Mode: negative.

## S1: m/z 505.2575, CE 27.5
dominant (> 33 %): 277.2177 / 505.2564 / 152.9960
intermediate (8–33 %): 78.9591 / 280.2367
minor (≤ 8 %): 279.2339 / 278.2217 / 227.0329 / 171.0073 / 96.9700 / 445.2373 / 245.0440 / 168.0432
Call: Lipid: LPG 18:3 (C24H43O9P, [M-H]-).
Annotated peaks: 505.2564: C24H42O9P- (precursor); 279.2339: C18H31O2-; 277.2177: C18H29O2-; 227.0329: C6H12O7P-; 152.9960: C3H6O5P-; 78.9591: O3P-

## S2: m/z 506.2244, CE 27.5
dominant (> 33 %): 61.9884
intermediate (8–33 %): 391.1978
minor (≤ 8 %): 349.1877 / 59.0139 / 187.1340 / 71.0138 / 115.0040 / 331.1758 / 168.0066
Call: Formula only (level 4): ion C22H36NO12-; adduct uncertain.
Annotated peaks: 391.1978: C18H31O9-; 349.1877: C16H29O8-

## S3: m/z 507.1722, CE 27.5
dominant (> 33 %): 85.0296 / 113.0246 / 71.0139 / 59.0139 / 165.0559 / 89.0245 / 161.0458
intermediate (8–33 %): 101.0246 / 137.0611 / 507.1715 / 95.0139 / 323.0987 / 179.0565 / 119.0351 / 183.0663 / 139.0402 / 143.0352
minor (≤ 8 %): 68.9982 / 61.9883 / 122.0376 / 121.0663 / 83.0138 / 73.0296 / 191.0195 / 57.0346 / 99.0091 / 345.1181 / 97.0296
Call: C21H31O14-; most likely C21H32O14 as [M-H]-. No structure assigned. Class: Organooxygen compounds. (p = 0.99).
Annotated peaks: 507.1715: C21H31O14- (precursor); 323.0987: C12H19O10-; 191.0195: C6H7O7-; 183.0663: C9H11O4-; 179.0565: C6H11O6-; 165.0559: C9H9O3-; 161.0458: C6H9O5-; 143.0352: C6H7O4-; 139.0402: C7H7O3-; 137.0611: C8H9O2-; 121.0663: C8H9O-; 119.0351: C4H7O4-; 113.0246: C5H5O3-; 101.0246: C4H5O3-; 99.0091: C4H3O3-; 97.0296: C5H5O2-; 95.0139: C5H3O2-; 89.0245: C3H5O3-; 85.0296: C4H5O2-; 83.0138: C4H3O2-; 73.0296: C3H5O2-; 71.0139: C3H3O2-; 68.9982: C3HO2-; 59.0139: C2H3O2-; 57.0346: C3H5O-

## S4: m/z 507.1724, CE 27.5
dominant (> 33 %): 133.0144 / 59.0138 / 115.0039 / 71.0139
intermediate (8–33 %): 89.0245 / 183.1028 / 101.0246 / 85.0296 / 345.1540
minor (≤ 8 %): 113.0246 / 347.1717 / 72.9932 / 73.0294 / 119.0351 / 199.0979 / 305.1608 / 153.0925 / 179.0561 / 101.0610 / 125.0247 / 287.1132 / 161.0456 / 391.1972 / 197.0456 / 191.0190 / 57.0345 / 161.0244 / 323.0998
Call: The ion is C21H31O14-. (p = 0.98).
Annotated peaks: 347.1717: C16H27O8-; 305.1608: C14H25O7-; 199.0979: C10H15O4-; 183.1028: C10H15O3-; 179.0561: C6H11O6-; 153.0925: C9H13O2-; 133.0144: C4H5O5-; 119.0351: C4H7O4-; 115.0039: C4H3O4-; 113.0246: C5H5O3-; 101.0610: C5H9O2-; 101.0246: C4H5O3-; 89.0245: C3H5O3-; 85.0296: C4H5O2-; 73.0294: C3H5O2-; 72.9932: C2HO3-; 71.0139: C3H3O2-; 59.0138: C2H3O2-

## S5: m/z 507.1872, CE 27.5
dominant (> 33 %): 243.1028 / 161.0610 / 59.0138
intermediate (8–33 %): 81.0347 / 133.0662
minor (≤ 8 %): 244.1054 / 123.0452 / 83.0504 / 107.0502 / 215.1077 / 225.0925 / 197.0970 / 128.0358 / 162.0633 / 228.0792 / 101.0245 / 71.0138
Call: The ion is C25H31O11-. (p = 0.99).
Annotated peaks: 243.1028: C15H15O3-; 161.0610: C10H9O2-; 133.0662: C9H9O-; 123.0452: C7H7O2-; 81.0347: C5H5O-; 59.0138: C2H3O2-

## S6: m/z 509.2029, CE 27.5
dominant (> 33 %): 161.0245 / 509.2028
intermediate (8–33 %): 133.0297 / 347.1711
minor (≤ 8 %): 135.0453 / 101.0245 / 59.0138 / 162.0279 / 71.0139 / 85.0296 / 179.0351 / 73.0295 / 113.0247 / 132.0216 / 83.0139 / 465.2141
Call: C25H33O11-; most likely C25H34O11 as [M-H]-. No structure assigned. (p = 0.99).
Annotated peaks: 509.2028: C25H33O11- (precursor); 347.1711: C16H27O8-; 161.0245: C9H5O3-; 135.0453: C8H7O2-; 133.0297: C8H5O2-; 101.0245: C4H5O3-

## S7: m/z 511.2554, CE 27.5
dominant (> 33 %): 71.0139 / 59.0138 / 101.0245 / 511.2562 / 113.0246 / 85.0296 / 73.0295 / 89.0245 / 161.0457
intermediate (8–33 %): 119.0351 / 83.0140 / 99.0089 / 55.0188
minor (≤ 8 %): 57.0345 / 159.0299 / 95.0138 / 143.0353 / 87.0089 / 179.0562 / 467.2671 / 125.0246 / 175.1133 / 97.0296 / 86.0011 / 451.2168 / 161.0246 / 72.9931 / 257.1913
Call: C26H39O10-; most likely C26H40O10 as [M-H]-. No structure assigned. (p = 0.99).
Annotated peaks: 511.2562: C26H39O10- (precursor); 179.0562: C6H11O6-; 161.0457: C6H9O5-; 159.0299: C6H7O5-; 143.0353: C6H7O4-; 119.0351: C4H7O4-; 113.0246: C5H5O3-; 101.0245: C4H5O3-; 99.0089: C4H3O3-; 95.0138: C5H3O2-; 89.0245: C3H5O3-; 87.0089: C3H3O3-; 85.0296: C4H5O2-; 83.0140: C4H3O2-; 73.0295: C3H5O2-; 71.0139: C3H3O2-; 59.0138: C2H3O2-; 57.0345: C3H5O-; 55.0188: C3H3O-

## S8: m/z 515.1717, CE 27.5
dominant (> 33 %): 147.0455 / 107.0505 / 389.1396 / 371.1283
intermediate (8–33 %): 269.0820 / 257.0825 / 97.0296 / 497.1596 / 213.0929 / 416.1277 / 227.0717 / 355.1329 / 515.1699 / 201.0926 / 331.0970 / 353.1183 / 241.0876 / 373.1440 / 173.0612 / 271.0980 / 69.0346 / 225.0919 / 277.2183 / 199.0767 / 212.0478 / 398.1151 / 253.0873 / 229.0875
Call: C30H27O8-; most likely C30H28O8 as [M-H]-. No structure assigned. (p = 0.99).
Annotated peaks: 515.1699: C30H27O8- (precursor); 497.1596: C30H25O7- (H2O lost); 416.1277: C25H20O6-•; 389.1396: C24H21O5-; 373.1440: C24H21O4-; 371.1283: C24H19O4-; 353.1183: C24H17O3-; 331.0970: C21H15O4-; 271.0980: C16H15O4-; 269.0820: C16H13O4-; 257.0825: C15H13O4-; 253.0873: C16H13O3-; 241.0876: C15H13O3-; 229.0875: C14H13O3-; 227.0717: C14H11O3-; 225.0919: C15H13O2-; 213.0929: C14H13O2-; 212.0478: C13H8O3-•; 201.0926: C13H13O2-; 199.0767: C13H11O2-; 173.0612: C11H9O2-; 147.0455: C9H7O2-; 107.0505: C7H7O-; 97.0296: C5H5O2-; 69.0346: C4H5O-

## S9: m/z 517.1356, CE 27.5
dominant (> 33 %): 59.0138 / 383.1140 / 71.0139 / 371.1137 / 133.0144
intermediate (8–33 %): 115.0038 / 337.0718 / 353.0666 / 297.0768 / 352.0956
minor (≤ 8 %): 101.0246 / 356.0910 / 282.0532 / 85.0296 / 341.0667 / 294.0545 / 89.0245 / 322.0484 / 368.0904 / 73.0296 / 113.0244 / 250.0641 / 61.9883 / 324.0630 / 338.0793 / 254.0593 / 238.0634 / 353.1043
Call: Tentative composition C25H25O12-. (p = 0.82).
Annotated peaks: 383.1140: C21H19O7-; 371.1137: C20H19O7-; 353.0666: C19H13O7-; 341.0667: C18H13O7-; 337.0718: C19H13O6-; 297.0768: C17H13O5-; 133.0144: C4H5O5-; 115.0038: C4H3O4-; 113.0244: C5H5O3-; 101.0246: C4H5O3-; 89.0245: C3H5O3-; 85.0296: C4H5O2-; 73.0296: C3H5O2-; 71.0139: C3H3O2-; 59.0138: C2H3O2-

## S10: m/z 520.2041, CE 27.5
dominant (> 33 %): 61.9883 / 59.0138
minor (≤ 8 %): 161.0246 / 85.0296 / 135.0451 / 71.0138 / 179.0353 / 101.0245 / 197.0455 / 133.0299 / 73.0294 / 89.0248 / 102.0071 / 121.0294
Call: Formula only (level 4): ion C22H34NO13-; adduct uncertain.
Annotated peaks: 161.0246: C9H5O3-; 135.0451: C8H7O2-; 85.0296: C4H5O2-; 59.0138: C2H3O2-

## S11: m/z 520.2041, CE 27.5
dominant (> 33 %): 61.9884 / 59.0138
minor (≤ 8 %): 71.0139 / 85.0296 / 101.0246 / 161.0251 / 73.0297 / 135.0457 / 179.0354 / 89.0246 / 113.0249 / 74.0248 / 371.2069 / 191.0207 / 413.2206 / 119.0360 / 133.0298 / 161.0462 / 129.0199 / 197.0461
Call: The ion is best explained as C22H34NO13-.
Annotated peaks: 85.0296: C4H5O2-; 71.0139: C3H3O2-; 59.0138: C2H3O2-

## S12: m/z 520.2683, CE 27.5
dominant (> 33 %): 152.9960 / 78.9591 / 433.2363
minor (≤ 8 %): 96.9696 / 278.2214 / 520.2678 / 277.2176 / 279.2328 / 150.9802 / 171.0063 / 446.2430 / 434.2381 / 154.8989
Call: C24H43NO9P-; most likely C24H44NO9P as [M-H]-. No structure assigned. Class: Glycerophospholipids. (p = 1.00).
Annotated peaks: 520.2678: C24H43NO9P- (precursor); 433.2363: C21H38O7P- (C3H5NO2 lost); 277.2176: C18H29O2-; 152.9960: C3H6O5P-; 96.9696: H2O4P-; 78.9591: O3P-

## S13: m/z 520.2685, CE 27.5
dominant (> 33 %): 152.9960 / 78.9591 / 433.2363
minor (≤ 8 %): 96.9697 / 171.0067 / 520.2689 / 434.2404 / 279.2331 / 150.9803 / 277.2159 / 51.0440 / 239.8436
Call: C24H43NO9P-; most likely C24H44NO9P as [M-H]-. No structure assigned. Class: Glycerophospholipids. (p = 1.00).
Annotated peaks: 520.2689: C24H43NO9P- (precursor); 433.2363: C21H38O7P- (C3H5NO2 lost); 152.9960: C3H6O5P-; 96.9697: H2O4P-; 78.9591: O3P-

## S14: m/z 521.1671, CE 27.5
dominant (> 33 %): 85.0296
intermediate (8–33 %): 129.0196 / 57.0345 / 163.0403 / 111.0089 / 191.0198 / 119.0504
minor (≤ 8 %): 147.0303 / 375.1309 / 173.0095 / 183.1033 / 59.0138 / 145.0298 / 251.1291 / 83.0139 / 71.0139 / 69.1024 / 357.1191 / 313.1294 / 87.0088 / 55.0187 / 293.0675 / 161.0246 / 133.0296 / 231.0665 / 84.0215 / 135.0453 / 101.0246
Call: C25H29O12-; most likely C25H30O12 as [M-H]-. No structure assigned. (p = 0.99).
Annotated peaks: 375.1309: C16H23O10-; 251.1291: C14H19O4-; 191.0198: C6H7O7-; 183.1033: C10H15O3-; 173.0095: C6H5O6-; 163.0403: C9H7O3-; 147.0303: C5H7O5-; 145.0298: C9H5O2-; 129.0196: C5H5O4-; 119.0504: C8H7O-; 111.0089: C5H3O3-; 85.0296: C4H5O2-; 59.0138: C2H3O2-; 57.0345: C3H5O-

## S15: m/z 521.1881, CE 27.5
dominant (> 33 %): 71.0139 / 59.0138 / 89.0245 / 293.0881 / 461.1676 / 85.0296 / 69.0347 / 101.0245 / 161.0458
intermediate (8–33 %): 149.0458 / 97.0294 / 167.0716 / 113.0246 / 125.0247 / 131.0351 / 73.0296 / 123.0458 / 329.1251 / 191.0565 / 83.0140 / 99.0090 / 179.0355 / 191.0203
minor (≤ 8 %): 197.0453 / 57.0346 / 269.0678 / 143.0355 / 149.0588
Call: The ion is C22H33O14-. (p = 1.00).
Annotated peaks: 461.1676: C20H29O12- (C2H4O2 lost); 329.1251: C15H21O8-; 293.0881: C11H17O9-; 269.0678: C12H13O7-; 197.0453: C9H9O5-; 191.0565: C7H11O6-; 191.0203: C6H7O7-; 179.0355: C9H7O4-; 167.0716: C9H11O3-; 161.0458: C6H9O5-; 149.0458: C5H9O5-; 143.0355: C6H7O4-; 131.0351: C5H7O4-; 125.0247: C6H5O3-; 123.0458: C7H7O2-; 113.0246: C5H5O3-; 101.0245: C4H5O3-; 99.0090: C4H3O3-; 97.0294: C5H5O2-; 89.0245: C3H5O3-; 85.0296: C4H5O2-; 83.0140: C4H3O2-; 73.0296: C3H5O2-; 71.0139: C3H3O2-; 69.0347: C4H5O-; 59.0138: C2H3O2-; 57.0346: C3H5O-

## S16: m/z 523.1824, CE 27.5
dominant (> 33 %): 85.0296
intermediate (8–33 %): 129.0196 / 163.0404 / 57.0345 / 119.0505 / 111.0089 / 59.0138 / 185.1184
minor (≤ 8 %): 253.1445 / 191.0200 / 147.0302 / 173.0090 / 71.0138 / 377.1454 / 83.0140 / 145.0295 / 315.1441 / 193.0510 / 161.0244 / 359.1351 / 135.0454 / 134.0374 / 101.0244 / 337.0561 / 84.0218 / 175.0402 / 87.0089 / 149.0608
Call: C25H31O12-; most likely C25H32O12 as [M-H]-. No structure assigned. (p = 0.99).
Annotated peaks: 377.1454: C16H25O10-; 253.1445: C14H21O4-; 191.0200: C6H7O7-; 185.1184: C10H17O3-; 173.0090: C6H5O6-; 163.0404: C9H7O3-; 147.0302: C5H7O5-; 129.0196: C5H5O4-; 119.0505: C8H7O-; 111.0089: C5H3O3-; 85.0296: C4H5O2-; 71.0138: C3H3O2-; 59.0138: C2H3O2-; 57.0345: C3H5O-

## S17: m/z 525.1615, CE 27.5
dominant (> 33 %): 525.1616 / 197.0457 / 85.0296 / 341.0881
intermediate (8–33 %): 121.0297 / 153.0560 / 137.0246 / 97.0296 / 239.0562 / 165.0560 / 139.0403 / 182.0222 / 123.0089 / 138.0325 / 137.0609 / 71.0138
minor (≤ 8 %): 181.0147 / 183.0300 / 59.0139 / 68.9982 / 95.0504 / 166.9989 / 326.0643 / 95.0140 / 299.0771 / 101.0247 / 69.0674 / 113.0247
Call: C24H29O13-; most likely C24H30O13 as [M-H]-. No structure assigned. Class: Tannins. (p = 1.00).
Annotated peaks: 525.1616: C24H29O13- (precursor); 341.0881: C15H17O9-; 299.0771: C13H15O8-; 239.0562: C11H11O6-; 197.0457: C9H9O5-; 183.0300: C8H7O5-; 182.0222: C8H6O5-•; 181.0147: C8H5O5-; 165.0560: C9H9O3-; 153.0560: C8H9O3-; 139.0403: C7H7O3-; 138.0325: C7H6O3-•; 137.0609: C8H9O2-; 137.0246: C7H5O3-; 121.0297: C7H5O2-; 113.0247: C5H5O3-; 101.0247: C4H5O3-; 97.0296: C5H5O2-; 95.0504: C6H7O-; 95.0140: C5H3O2-; 85.0296: C4H5O2-; 71.0138: C3H3O2-; 68.9982: C3HO2-; 59.0139: C2H3O2-

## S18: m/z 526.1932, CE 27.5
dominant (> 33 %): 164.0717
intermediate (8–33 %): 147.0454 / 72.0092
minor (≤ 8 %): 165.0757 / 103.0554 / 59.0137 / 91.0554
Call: Formula only (level 4): C24H33NO12, [M-H]-.
Annotated peaks: 164.0717: C9H10NO2-; 147.0454: C9H7O2-; 72.0092: C2H2NO2-

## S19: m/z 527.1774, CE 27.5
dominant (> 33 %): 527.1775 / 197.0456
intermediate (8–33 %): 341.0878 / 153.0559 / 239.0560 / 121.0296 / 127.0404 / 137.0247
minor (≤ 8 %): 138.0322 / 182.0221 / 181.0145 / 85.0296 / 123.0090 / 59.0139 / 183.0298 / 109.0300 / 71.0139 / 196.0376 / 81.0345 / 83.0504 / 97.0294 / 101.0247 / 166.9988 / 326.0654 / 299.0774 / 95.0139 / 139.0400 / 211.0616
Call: The ion is C24H31O13-. Class: Tannins. (p = 1.00).
Annotated peaks: 527.1775: C24H31O13- (precursor); 341.0878: C15H17O9-; 239.0560: C11H11O6-; 197.0456: C9H9O5-; 183.0298: C8H7O5-; 182.0221: C8H6O5-•; 181.0145: C8H5O5-; 153.0559: C8H9O3-; 138.0322: C7H6O3-•; 137.0247: C7H5O3-; 127.0404: C6H7O3-; 121.0296: C7H5O2-; 109.0300: C6H5O2-; 101.0247: C4H5O3-; 97.0294: C5H5O2-; 85.0296: C4H5O2-; 83.0504: C5H7O-; 81.0345: C5H5O-; 71.0139: C3H3O2-; 59.0139: C2H3O2-

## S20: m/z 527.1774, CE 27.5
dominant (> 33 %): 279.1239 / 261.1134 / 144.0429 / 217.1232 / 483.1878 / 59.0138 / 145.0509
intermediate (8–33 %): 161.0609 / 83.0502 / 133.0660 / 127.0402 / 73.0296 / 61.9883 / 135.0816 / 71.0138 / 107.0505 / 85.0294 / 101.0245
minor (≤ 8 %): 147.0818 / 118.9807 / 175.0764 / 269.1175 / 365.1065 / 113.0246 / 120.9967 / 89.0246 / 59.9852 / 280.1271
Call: The ion is C24H31O13-. (p = 0.97).
Annotated peaks: 483.1878: C23H31O11- (CO2 lost); 279.1239: C15H19O5-; 261.1134: C15H17O4-; 217.1232: C14H17O2-; 175.0764: C11H11O2-; 161.0609: C10H9O2-; 147.0818: C10H11O-; 145.0509: C6H9O4-; 135.0816: C9H11O-; 133.0660: C9H9O-; 127.0402: C6H7O3-; 113.0246: C5H5O3-; 107.0505: C7H7O-; 101.0245: C4H5O3-; 89.0246: C3H5O3-; 85.0294: C4H5O2-; 83.0502: C5H7O-; 73.0296: C3H5O2-; 71.0138: C3H3O2-; 59.0138: C2H3O2-

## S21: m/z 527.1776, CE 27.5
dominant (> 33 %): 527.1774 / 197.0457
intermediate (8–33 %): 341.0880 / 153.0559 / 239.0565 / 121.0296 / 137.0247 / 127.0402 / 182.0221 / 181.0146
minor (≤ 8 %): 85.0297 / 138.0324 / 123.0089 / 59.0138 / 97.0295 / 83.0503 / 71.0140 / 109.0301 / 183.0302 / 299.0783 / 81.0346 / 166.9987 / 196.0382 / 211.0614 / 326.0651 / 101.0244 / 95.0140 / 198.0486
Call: The ion is C24H31O13-. Class: Tannins. (p = 1.00).
Annotated peaks: 527.1774: C24H31O13- (precursor); 341.0880: C15H17O9-; 299.0783: C13H15O8-; 239.0565: C11H11O6-; 197.0457: C9H9O5-; 183.0302: C8H7O5-; 182.0221: C8H6O5-•; 181.0146: C8H5O5-; 153.0559: C8H9O3-; 138.0324: C7H6O3-•; 137.0247: C7H5O3-; 127.0402: C6H7O3-; 121.0296: C7H5O2-; 109.0301: C6H5O2-; 97.0295: C5H5O2-; 85.0297: C4H5O2-; 83.0503: C5H7O-; 81.0346: C5H5O-; 71.0140: C3H3O2-; 59.0138: C2H3O2-

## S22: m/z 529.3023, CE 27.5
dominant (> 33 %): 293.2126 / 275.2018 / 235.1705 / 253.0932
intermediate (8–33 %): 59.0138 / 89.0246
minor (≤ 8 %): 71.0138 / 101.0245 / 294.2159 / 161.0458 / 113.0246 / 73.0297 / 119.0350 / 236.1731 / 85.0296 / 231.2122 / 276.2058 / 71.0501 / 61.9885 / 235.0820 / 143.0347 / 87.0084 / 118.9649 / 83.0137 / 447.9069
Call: The ion is C27H45O10-. Class: Fatty Acyls. (p = 0.98).
Annotated peaks: 293.2126: C18H29O3-; 275.2018: C18H27O2-; 253.0932: C9H17O8-; 235.1705: C15H23O2-; 161.0458: C6H9O5-; 101.0245: C4H5O3-; 89.0246: C3H5O3-; 71.0138: C3H3O2-; 59.0138: C2H3O2-

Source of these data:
Organism listed for the study: Leonurus japonicus
Acquired on: Q Exactive
Title: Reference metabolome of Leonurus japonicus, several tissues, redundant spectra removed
